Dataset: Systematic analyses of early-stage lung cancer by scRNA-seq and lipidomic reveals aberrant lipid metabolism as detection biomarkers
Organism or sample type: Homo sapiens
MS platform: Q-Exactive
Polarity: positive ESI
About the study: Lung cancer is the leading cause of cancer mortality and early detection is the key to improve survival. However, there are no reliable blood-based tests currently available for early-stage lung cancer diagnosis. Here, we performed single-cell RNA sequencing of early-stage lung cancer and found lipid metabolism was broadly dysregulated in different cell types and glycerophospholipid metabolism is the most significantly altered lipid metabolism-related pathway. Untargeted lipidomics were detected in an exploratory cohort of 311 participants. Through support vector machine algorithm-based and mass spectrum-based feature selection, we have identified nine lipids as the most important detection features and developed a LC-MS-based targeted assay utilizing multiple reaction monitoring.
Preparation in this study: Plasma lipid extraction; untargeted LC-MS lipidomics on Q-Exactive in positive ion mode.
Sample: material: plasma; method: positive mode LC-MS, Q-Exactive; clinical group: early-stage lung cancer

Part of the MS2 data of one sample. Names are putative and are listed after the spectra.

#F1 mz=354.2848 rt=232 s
Dominant [above 50% of base peak]: 103.0760 [C5H11O2+] | Intermediate [15-50%]: 59.0501 [C3H7O+] | Minor [below 15%]: 57.0709, 83.0863, 87.0448 [C4H7O2+], 89.0605, 101.0968 [C6H13O+], 104.0793, 107.0710, 119.0708, 163.1332, 175.1332 [C9H19O3+ (loss of C8H21NO3)], 354.2863 [C17H40NO6+ (precursor)]
#F2 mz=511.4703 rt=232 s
Dominant [above 50% of base peak]: 57.0709 [C4H9+], 71.0864 [C5H11+], 85.1020 [C6H13+] | Intermediate [15-50%]: 59.0614, 89.0604, 101.0604 [C5H9O2+], 111.0447 [C6H7O2+], 129.0552 [C6H9O3+], 147.0655 [C6H11O4+], 198.0894, 311.2596 [C19H35O3+] | Minor [below 15%]: 55.0552, 60.0818, 69.0707, 72.0898, 73.0293 [C3H5O2+], 83.0498 [C5H7O+], 86.0973, 88.1126, 91.9298, 97.9038, 99.1176 [C7H15+], 104.1077, 111.1177 [C8H15+], 113.1330, 118.9981, 133.0863, 139.0158, 150.1042, 184.0744, 199.0930, 268.0417, 312.2626, 329.2691, 495.3899, 500.7877
#F3 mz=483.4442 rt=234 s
Dominant [above 50% of base peak]: 57.0708 [C4H9+], 71.0864 [C5H11+], 85.1020 [C6H13+], 129.0549 [C6H9O3+] | Intermediate [15-50%]: 59.0614, 88.1128, 89.0604, 91.9322, 99.1175 [C7H15+], 101.0603 [C5H9O2+], 111.0447 [C6H7O2+], 147.0659 [C6H11O4+], 297.2444 [C18H33O3+ (loss of C12H26O)] | Minor [below 15%]: 50.9286, 51.9261, 57.0498, 83.0499 [C5H7O+], 87.8694, 97.1018 [C7H13+], 99.0815 [C6H11O+], 102.1287, 104.1069, 133.0864, 147.0803 [C10H11O+], 184.0737, 199.2378, 227.2020 [C14H27O2+], 344.9593, 465.3808, 466.9737
#F4 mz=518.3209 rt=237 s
Dominant [above 50% of base peak]: 104.1077 [C5H14NO+], 459.2493 [C21H41NaO7P+ (loss of C3H9N)], 518.3235 [C24H50NNaO7P+ (precursor)] | Intermediate [15-50%]: 86.0972 [C5H12N+], 146.9821 [C2H5NaO4P+] | Minor [below 15%]: 51.0283, 57.0707 [C4H9+], 60.0817 [C3H10N+], 71.0737, 71.0865 [C5H11+], 85.1020, 91.9323, 95.0863 [C7H11+], 105.1109, 313.2742 [C19H37O3+], 460.2532
#F5 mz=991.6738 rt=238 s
Dominant [above 50% of base peak]: 104.1077 [C5H14NO+], 184.0739 | Intermediate [15-50%]: 86.0972 [C5H12N+], 496.3411 [C24H51NO7P+], 991.6743 [C48H101N2O14P2+ (precursor)] | Minor [below 15%]: 71.0739, 105.1110, 125.0003 [C2H6O4P+], 185.0773, 258.1104, 313.2739, 478.3296, 479.3356, 497.3448, 599.4423

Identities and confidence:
F1 (354.2848): Likely formula C17H36O6 ([M+NH4]+, ion C17H40NO6+). Confidence 0.95.
Possible structures for C17H36O6 [M+NH4]+ (probability): 42% CCCCOCCOCCOCOCCOCCOCCCC; 58% something else
F2 (511.4703): Ion formula C32H63O4+; adduct and structure open. Confidence 0.97.
F3 (483.4442): Likely formula C30H58O4 ([M+H]+, ion C30H59O4+). Confidence 0.95.
Possible structures for C30H58O4 [M+H]+ (probability): 24% bis(10-methylundecyl) hexanedioate, CC(C)CCCCCCCCCOC(=O)CCCCC(=O)OCCCCCCCCCC(C)C; 9% didodecyl hexanedioate, CCCCCCCCCCCCOC(=O)CCCCC(=O)OCCCCCCCCCCCC; 5% bis(2-ethyldecyl) hexanedioate, CCCCCCCCC(CC)COC(=O)CCCCC(=O)OCC(CC)CCCCCCCC; 4% bis(2-butyloctyl) hexanedioate, CCCCCCC(CCCC)COC(=O)CCCCC(=O)OCC(CCCC)CCCCCC; 58% something else
F4 (518.3209): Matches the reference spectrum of LPC 16:0: C24H50NO7P, ion [M+Na]+.
F5 (991.6738): Ion formula C48H101N2O14P2+; adduct and structure open. Confidence 0.98.
